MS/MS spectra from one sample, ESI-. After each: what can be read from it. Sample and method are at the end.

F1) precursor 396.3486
{"masses": [73.0295, 96.9603, 102.0562, 103.0596, 121.1633, 124.9105, 229.1272, 310.3117, 311.3145, 354.3017, 396.3486], "heights": [90, 43, 742, 34, 11, 9, 15, 407, 63, 38, 999], "assignment": ["C3H5O2-", "", "C4H8NO2-", "", "", "", "", "C20H40NO- loss of C4H6O2", "", "C21H40NO3- loss of C3H6", "C24H46NO3- precursor"]}
Interpretation: Ion C24H46NO3-, likely [M-H]- of C24H47NO3; structure open. (p = 0.91). Energy setting: 27.5.
Possible structures for C24H47NO3 [M-H]- (probability): 14% GABA-C20:0, CCCCCCCCCCCCCCCCCCCC(=O)NCCCC(=O)O (in silico) | 4% 2-(icosanoylamino)butanoic acid, CCCCCCCCCCCCCCCCCCCC(=O)NC(CC)C(=O)O (in silico) | 82% something else

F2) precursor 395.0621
{"masses": [59.0138, 60.9931, 71.0141, 72.9936, 75.0089, 83.0503, 85.0298, 87.0090, 88.9882, 89.0248, 99.0088, 101.0247, 113.0248, 145.0507, 249.0611, 256.9312], "heights": [85, 131, 44, 13, 17, 45, 56, 27, 999, 20, 20, 27, 29, 35, 18, 35], "assignment": ["C2H3O2-", "CHO3-", "C3H3O2-", "", "", "C5H7O-", "C4H5O2-", "", "C2HO4-", "", "", "", "", "", "", ""]}
Interpretation: Formula C17H16O11 ([M-H]-), rings plus double bonds: 10. No structure assigned. Energy setting: 27.5.

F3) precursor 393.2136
{"masses": [55.0189, 57.0345, 59.0139, 60.0171, 71.0139, 72.9932, 73.0296, 83.0139, 85.0295, 87.0091, 89.0245, 95.0142, 99.0090, 101.0246, 113.0247, 119.0352, 143.0357, 159.0307, 161.0454, 179.0564, 209.0820, 213.1498, 270.0175, 313.0362, 333.1922, 375.2029, 393.2133], "heights": [14, 22, 999, 15, 263, 22, 52, 38, 115, 18, 175, 24, 21, 224, 129, 74, 20, 12, 57, 14, 25, 27, 18, 28, 49, 35, 941], "assignment": ["", "", "C2H3O2-", "", "C3H3O2-", "", "C3H5O2-", "", "C4H5O2-", "", "C3H5O3-", "", "", "C4H5O3-", "C5H5O3-", "C4H7O4-", "", "", "C6H9O5-", "", "", "", "", "", "C16H29O7- loss of C2H4O2", "", "C18H33O9- precursor"]}
Interpretation: Ion formula C18H33O9-; adduct and structure open. Class: Fatty Acyls. (p = 0.98). Energy setting: 27.5.
Possible structures (probability): 9% CC(CCCCCCCC(O)CC(=O)O)OC1OC(CO)C(O)C(O)C1O as [M-H]- (in silico) | 4% p-Menthane-7,8-diol 8-glucoside, CC(C)(OC1OC(CO)C(O)C(O)C1O)C1CCC(CO)CC1 as [M+CH3COO]- | 87% something else

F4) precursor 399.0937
{"masses": [55.0188, 57.0345, 59.0139, 61.9884, 67.0187, 71.0139, 72.9931, 73.0296, 75.0087, 83.0140, 84.0218, 85.0296, 86.0333, 87.0088, 89.0245, 101.0245, 103.0035, 111.0089, 119.0352, 129.0196, 131.0355, 134.0374, 147.0297, 161.0457, 193.0506, 205.0354, 223.0461, 224.0493], "heights": [38, 195, 111, 116, 16, 135, 30, 27, 33, 100, 25, 937, 21, 32, 32, 90, 18, 349, 17, 337, 20, 115, 39, 38, 43, 357, 999, 41], "assignment": ["", "C3H5O-", "C2H3O2-", "", "", "C3H3O2-", "", "", "", "C4H3O2-", "", "C4H5O2-", "", "", "", "C4H5O3-", "", "C5H3O3-", "", "C5H5O4-", "", "C8H6O2-•", "", "", "C10H9O4-", "C7H9O7-", "C7H11O8-", ""]}
Interpretation: Ion formula C17H19O11-; adduct and structure open. (p = 1.00). Energy setting: 27.5.

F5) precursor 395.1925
{"masses": [55.0188, 57.0345, 59.0139, 69.0346, 71.0139, 73.0295, 83.0139, 85.0296, 86.0012, 87.0089, 89.0245, 95.0138, 97.0299, 99.0089, 101.0246, 113.0246, 125.0248, 131.0351, 143.0352, 159.0300, 161.0458, 232.0377, 233.0660, 263.1501, 264.1536, 300.0280, 315.0513, 395.1924], "heights": [70, 45, 370, 18, 532, 284, 130, 283, 26, 30, 103, 39, 28, 115, 570, 211, 31, 28, 27, 39, 202, 28, 20, 999, 70, 70, 152, 577], "assignment": ["C3H3O-", "C3H5O-", "C2H3O2-", "", "C3H3O2-", "C3H5O2-", "C4H3O2-", "C4H5O2-", "", "", "C3H5O3-", "", "", "C4H3O3-", "C4H5O3-", "C5H5O3-", "", "", "", "", "C6H9O5-", "", "", "C12H23O6-", "", "", "", "C17H31O10- precursor"]}
Interpretation: Ion formula C17H31O10-; adduct and structure open. Class: Fatty Acyls. (p = 1.00). Energy setting: 27.5.

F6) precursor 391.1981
{"masses": [55.0188, 57.0344, 58.0060, 59.0139, 71.0139, 72.9930, 73.0295, 83.0139, 85.0296, 85.0660, 87.0088, 89.0245, 95.0141, 99.0089, 101.0246, 113.0247, 119.0353, 119.0503, 155.1444, 161.0455, 181.1237, 183.1395, 185.1449, 199.1342, 200.1373, 211.1342, 227.1291, 391.1976], "heights": [19, 16, 12, 267, 175, 15, 54, 40, 95, 41, 22, 81, 18, 16, 119, 63, 25, 14, 100, 9, 12, 23, 10, 313, 24, 18, 17, 999], "assignment": ["C3H3O-", "C3H5O-", "", "C2H3O2-", "C3H3O2-", "C2HO3-", "C3H5O2-", "C4H3O2-", "C4H5O2-", "C5H9O-", "C3H3O3-", "C3H5O3-", "C5H3O2-", "C4H3O3-", "C4H5O3-", "C5H5O3-", "C4H7O4-", "C8H7O-", "C10H19O-", "", "", "C11H19O2-", "", "C11H19O3-", "", "C12H19O3-", "C12H19O4-", "C18H31O9- precursor"]}
Interpretation: Ion C18H31O9-, likely [M-H]- of C18H32O9; structure open. (p = 0.99). Energy setting: 27.5.

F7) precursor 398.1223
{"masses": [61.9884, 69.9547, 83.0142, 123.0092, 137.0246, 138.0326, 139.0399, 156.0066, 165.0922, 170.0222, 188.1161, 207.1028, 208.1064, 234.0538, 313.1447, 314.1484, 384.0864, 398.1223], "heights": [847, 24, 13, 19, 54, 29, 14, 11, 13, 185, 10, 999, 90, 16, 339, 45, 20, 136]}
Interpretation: Unknown. Energy setting: 27.5.

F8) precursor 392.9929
{"masses": [59.0139, 71.0139, 79.9576, 85.0295, 170.0373, 174.0325, 177.0191, 198.0324, 199.0357, 201.0195, 214.0276, 229.0145, 241.0141, 242.0222, 243.0253, 269.0101, 270.0171, 271.0215, 274.0117, 282.0173, 283.0236, 285.0404, 297.0035, 298.0121, 299.0154, 313.0356, 314.0391, 392.9924], "heights": [59, 14, 20, 31, 20, 11, 16, 113, 11, 46, 49, 12, 32, 290, 21, 53, 156, 17, 43, 35, 11, 22, 41, 877, 105, 999, 98, 477], "assignment": ["", "", "", "", "", "", "", "", "", "", "", "", "", "", "", "", "", "", "", "", "", "", "", "", "", "C16H9O7- loss of SO3", "", "C16H9O10S- precursor"]}
Interpretation: Ion C16H9O10S-, likely [M-H]- of C16H10O10S; structure open. Class: Isoflavonoids. (p = 0.99). Energy setting: 27.5.

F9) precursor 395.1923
{"masses": [55.0189, 57.0344, 59.0139, 71.0139, 72.9932, 73.0296, 75.0087, 83.0139, 85.0296, 86.0009, 87.0087, 89.0246, 95.0141, 97.0295, 99.0088, 101.0245, 113.0246, 125.0243, 131.0350, 143.0348, 149.0459, 159.0299, 161.0456, 233.0663, 233.1665, 263.1501, 264.1540, 395.1920], "heights": [54, 36, 346, 610, 18, 321, 16, 116, 337, 14, 40, 125, 56, 23, 105, 625, 234, 31, 27, 42, 17, 49, 253, 28, 15, 986, 70, 999], "assignment": ["C3H3O-", "", "C2H3O2-", "C3H3O2-", "", "C3H5O2-", "", "C4H3O2-", "C4H5O2-", "", "C3H3O3-", "C3H5O3-", "C5H3O2-", "", "C4H3O3-", "C4H5O3-", "C5H5O3-", "", "", "C6H7O4-", "", "C6H7O5-", "C6H9O5-", "", "", "C12H23O6-", "", "C17H31O10- precursor"]}
Interpretation: Ion formula C17H31O10-; adduct and structure open. Class: Fatty Acyls. (p = 1.00). Energy setting: 27.5.

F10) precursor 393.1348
{"masses": [59.0137, 65.0396, 91.0190, 93.0347, 95.0140, 109.0295, 119.0145, 119.0503, 132.0583, 133.0298, 137.0246, 139.1130, 161.0246, 164.0481, 171.1031, 177.0195, 187.1130, 188.1159, 191.0352, 193.0848, 205.0144, 206.0175, 211.1131, 231.0303, 255.1024, 311.2227, 365.1391, 393.1349], "heights": [40, 24, 71, 30, 219, 95, 40, 32, 125, 171, 54, 26, 58, 95, 32, 371, 398, 36, 26, 49, 307, 26, 26, 37, 60, 67, 37, 999], "assignment": ["C2H3O2-", "C5H5-", "", "C6H5O-", "C5H3O2-", "C6H5O2-", "", "C8H7O-", "C9H8O-•", "C8H5O2-", "C7H5O3-", "", "C9H5O3-", "C9H8O3-•", "", "C9H5O4-", "C13H15O-", "", "C10H7O4-", "", "", "", "C15H15O-", "C12H7O5-", "C16H15O3-", "", "C22H21O5- loss of CO", "C23H21O6- precursor"]}
Interpretation: Best ion formula, uncertain: C23H21O6-. (p = 0.80). Energy setting: 27.5.

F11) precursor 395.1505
{"masses": [59.0138, 65.0033, 89.0034, 91.0189, 96.9604, 97.0296, 119.0502, 121.0295, 146.0740, 147.0770, 149.9960, 152.0487, 164.0127, 165.0195, 166.0227, 175.1141, 178.0637, 179.0668, 201.1288, 202.1319, 203.1084, 210.9074, 211.1129, 229.1236, 230.1264, 255.1035, 395.1494], "heights": [44, 172, 56, 27, 42, 123, 53, 52, 392, 27, 46, 21, 15, 831, 37, 27, 527, 39, 876, 61, 33, 18, 27, 999, 89, 23, 893], "assignment": ["C2H3O2-", "C4HO-", "", "", "", "C5H5O2-", "C8H7O-", "C7H5O2-", "C10H10O-•", "", "", "", "", "C8H5O4-", "", "", "C10H10O3-•", "", "C14H17O-", "", "", "", "", "C15H17O2-", "", "", "C23H23O6- precursor"]}
Interpretation: Best ion formula, uncertain: C23H23O6-. (p = 0.86). Energy setting: 27.5.

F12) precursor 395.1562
{"masses": [58.0059, 59.0139, 69.0347, 71.0139, 72.9932, 73.0295, 75.0088, 81.0346, 83.0141, 85.0298, 87.0088, 89.0246, 95.0139, 97.0296, 99.0090, 101.0246, 101.0610, 113.0243, 115.0403, 119.0353, 125.0246, 131.0351, 143.0353, 143.0712, 149.0456, 191.0564, 233.0667, 293.0880], "heights": [31, 764, 67, 711, 39, 127, 34, 33, 48, 95, 33, 999, 33, 104, 169, 240, 475, 80, 35, 32, 342, 129, 32, 63, 228, 102, 188, 255], "assignment": ["", "C2H3O2-", "", "C3H3O2-", "", "C3H5O2-", "", "C5H5O-", "", "C4H5O2-", "", "C3H5O3-", "", "C5H5O2-", "C4H3O3-", "C4H5O3-", "C5H9O2-", "C5H5O3-", "", "", "C6H5O3-", "C5H7O4-", "C6H7O4-", "", "C5H9O5-", "C7H11O6-", "C9H13O7-", "C11H17O9-"]}
Interpretation: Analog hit: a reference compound | CC(C)=CCc1cc(OC2OC(COC3OCC(O)(CO)C3O)C(O)C(O)C2O)ccc1O | [M-H]- | delta -76.0313 | -C6H4. So [M-H]- of C16H28O11. The scaffold is a hypothesis. Energy setting: 27.5.

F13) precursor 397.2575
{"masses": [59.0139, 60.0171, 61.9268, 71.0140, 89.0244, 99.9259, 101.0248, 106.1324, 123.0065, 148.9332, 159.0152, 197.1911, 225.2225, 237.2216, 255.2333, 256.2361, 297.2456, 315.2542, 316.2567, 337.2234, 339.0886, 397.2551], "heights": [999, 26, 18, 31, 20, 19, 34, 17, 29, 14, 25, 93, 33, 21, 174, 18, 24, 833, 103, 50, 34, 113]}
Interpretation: Unknown. Energy setting: 27.5.

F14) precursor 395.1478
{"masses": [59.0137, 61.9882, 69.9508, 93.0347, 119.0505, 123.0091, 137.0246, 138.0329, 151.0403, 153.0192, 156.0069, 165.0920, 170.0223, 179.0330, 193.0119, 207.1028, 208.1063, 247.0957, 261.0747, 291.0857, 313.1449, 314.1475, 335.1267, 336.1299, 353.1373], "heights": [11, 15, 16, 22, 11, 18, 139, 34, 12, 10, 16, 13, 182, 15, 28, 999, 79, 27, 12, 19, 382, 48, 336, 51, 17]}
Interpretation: No annotation. Energy setting: 27.5.

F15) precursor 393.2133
{"masses": [55.0188, 57.0344, 59.0139, 71.0139, 71.0502, 72.9932, 73.0296, 75.0088, 83.0139, 85.0295, 87.0089, 89.0247, 95.0138, 99.0089, 101.0245, 113.0244, 119.0353, 149.0459, 161.0461, 171.1027, 185.1550, 213.1499, 229.1443, 231.1603, 232.1637, 261.1340, 375.2039, 393.2140], "heights": [38, 23, 293, 258, 18, 26, 96, 16, 58, 116, 31, 82, 17, 59, 176, 73, 25, 20, 39, 17, 33, 51, 16, 851, 64, 100, 78, 999], "assignment": ["C3H3O-", "", "C2H3O2-", "C3H3O2-", "", "", "C3H5O2-", "", "C4H3O2-", "C4H5O2-", "", "C3H5O3-", "", "C4H3O3-", "C4H5O3-", "C5H5O3-", "", "", "C6H9O5-", "", "", "C12H21O3-", "", "C12H23O4-", "", "C12H21O6-", "C18H31O8- loss of H2O", "C18H33O9- precursor"]}
Interpretation: Ion C18H33O9-, likely [M-H]- of C18H34O9; structure open. Class: Fatty Acyls. (p = 0.99). Energy setting: 27.5.

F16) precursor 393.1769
{"masses": [57.0345, 58.0060, 59.0139, 71.0139, 72.9931, 73.0297, 75.0088, 85.0295, 89.0246, 95.0138, 99.0090, 101.0246, 113.0246, 119.0351, 125.0245, 127.0765, 131.0351, 139.0405, 143.0349, 149.0456, 161.0457, 171.0667, 179.0567, 191.0201, 191.0562, 261.1346, 333.1906, 393.1746], "heights": [23, 33, 999, 507, 26, 71, 29, 153, 738, 21, 90, 286, 155, 124, 31, 29, 108, 86, 26, 257, 54, 143, 106, 33, 84, 32, 21, 81], "assignment": ["", "", "C2H3O2-", "C3H3O2-", "", "C3H5O2-", "", "C4H5O2-", "C3H5O3-", "", "C4H3O3-", "C4H5O3-", "C5H5O3-", "C4H7O4-", "", "", "C5H7O4-", "C7H7O3-", "", "C5H9O5-", "C6H9O5-", "C8H11O4-", "C6H11O6-", "", "C7H11O6-", "", "", "C17H29O10- precursor"]}
Interpretation: Ion formula C17H29O10-; adduct and structure open. Class: Fatty Acyls. (p = 1.00). Energy setting: 27.5.

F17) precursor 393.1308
{"masses": [59.0139, 68.9983, 71.0140, 85.0295, 101.0246, 109.0298, 110.0249, 112.0406, 113.0244, 122.0614, 133.0295, 136.0406, 143.0713, 151.0277, 176.0115, 177.0195, 208.0621, 242.0830, 249.0615, 259.1090, 272.0932, 291.0991, 315.0984, 316.0834, 317.1149, 347.1254, 361.1043, 393.1356], "heights": [262, 844, 112, 136, 999, 273, 105, 202, 91, 86, 127, 84, 211, 183, 111, 246, 223, 210, 87, 90, 315, 384, 86, 183, 147, 306, 92, 214], "assignment": ["C2H3O2-", "C3HO2-", "C3H3O2-", "C4H5O2-", "C4H5O3-", "C6H5O2-", "C5H4NO2-", "C5H6NO2-", "C5H5O3-", "C7H8NO-", "C8H5O2-", "C7H6NO2-", "C7H11O3-", "C7H5NO3-•", "", "C9H5O4-", "C10H10NO4-", "C14H12NO3-", "C9H13O8-", "C14H15N2O3-", "C15H14NO4-", "C14H15N2O5-", "C16H15N2O5- loss of C2H6O3", "C16H14NO6- loss of C2H7NO2", "C16H17N2O5- loss of C2H4O3", "C17H19N2O6- loss of CH2O2", "C17H17N2O7- loss of CH4O", "C18H21N2O8- precursor"]}
Interpretation: Best ion formula, uncertain: C18H21N2O8-. (p = 0.78). Energy setting: 27.5.

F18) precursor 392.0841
{"masses": [59.0139, 61.9884, 68.9983, 71.0141, 85.0297, 89.0248, 101.0247, 123.0454, 167.0351, 193.0513, 195.0666, 333.1565], "heights": [80, 999, 15, 20, 24, 10, 31, 14, 54, 11, 22, 14], "assignment": ["C2H3O2-", "", "", "", "", "", "", "", "C8H7O4-", "", "", ""]}
Interpretation: Formula only (level 4): ion C14H18NO12-; adduct uncertain. Energy setting: 27.5.

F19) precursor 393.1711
{"masses": [57.0345, 59.0139, 93.0347, 107.0505, 119.0504, 120.0538, 123.0816, 143.0504, 144.0585, 145.0297, 145.0658, 149.0247, 157.0660, 159.0819, 161.0248, 187.1134, 203.0717, 229.1234, 273.1135, 274.1174, 291.1240, 292.1269, 299.1302, 393.1717], "heights": [14, 13, 33, 15, 999, 39, 20, 24, 28, 16, 21, 21, 14, 43, 22, 19, 15, 19, 263, 23, 78, 10, 12, 719], "assignment": ["", "", "", "", "C8H7O-", "", "", "", "", "", "", "", "", "C11H11O-", "", "", "", "", "C16H17O4-", "", "C16H19O5-", "", "", "C24H25O5- precursor"]}
Interpretation: Ion formula C24H25O5-; adduct and structure open. (p = 1.00). Energy setting: 27.5.

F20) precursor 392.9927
{"masses": [174.0321, 188.0117, 198.0325, 201.0190, 213.0194, 214.0275, 218.0223, 226.0274, 230.0224, 242.0223, 243.0260, 245.0084, 253.0143, 269.0105, 270.0172, 281.0096, 282.0132, 285.0403, 297.0046, 298.0121, 299.0150, 313.0357, 314.0392, 392.9928], "heights": [12, 13, 63, 11, 16, 52, 13, 18, 14, 123, 10, 10, 22, 19, 68, 122, 12, 10, 51, 379, 33, 999, 125, 91], "assignment": ["", "", "", "", "", "", "", "", "", "", "", "", "", "", "", "", "", "", "", "", "", "C16H9O7- loss of SO3", "", "C16H9O10S- precursor"]}
Interpretation: Ion C16H9O10S-, likely [M-H]- of C16H10O10S; structure open. Class: Isoflavonoids. (p = 0.99). Energy setting: 27.5.

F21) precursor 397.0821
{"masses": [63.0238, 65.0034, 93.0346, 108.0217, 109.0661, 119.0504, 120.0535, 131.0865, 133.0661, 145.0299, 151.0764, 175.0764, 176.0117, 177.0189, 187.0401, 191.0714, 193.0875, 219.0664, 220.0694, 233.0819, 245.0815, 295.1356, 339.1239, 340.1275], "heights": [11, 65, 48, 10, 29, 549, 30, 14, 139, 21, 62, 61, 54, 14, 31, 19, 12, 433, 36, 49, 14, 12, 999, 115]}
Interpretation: Not annotated. Energy setting: 27.5.

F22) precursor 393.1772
{"masses": [55.0190, 57.0345, 59.0138, 69.9048, 71.0139, 72.9930, 73.0295, 75.0085, 83.0139, 85.0296, 87.0089, 89.0244, 95.0141, 97.0297, 99.0089, 101.0245, 113.0246, 125.0244, 129.0196, 131.0351, 143.0351, 159.0297, 161.0456, 233.0664, 261.1346, 262.1382, 305.1257, 393.1768], "heights": [51, 26, 326, 45, 514, 21, 272, 14, 113, 248, 36, 90, 37, 29, 103, 532, 212, 34, 22, 31, 27, 53, 200, 39, 810, 50, 13, 999], "assignment": ["C3H3O-", "", "C2H3O2-", "", "C3H3O2-", "", "C3H5O2-", "", "C4H3O2-", "C4H5O2-", "C3H3O3-", "C3H5O3-", "C5H3O2-", "", "C4H3O3-", "C4H5O3-", "C5H5O3-", "C6H5O3-", "", "", "", "C6H7O5-", "C6H9O5-", "C9H13O7-", "C12H21O6-", "", "", "C17H29O10- precursor"]}
Interpretation: Ion formula C17H29O10-; adduct and structure open. Class: Fatty Acyls. (p = 1.00). Energy setting: 27.5.

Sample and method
Organism listed for the study: Rhynchosia volubilis
MS platform: Q Exactive
Project: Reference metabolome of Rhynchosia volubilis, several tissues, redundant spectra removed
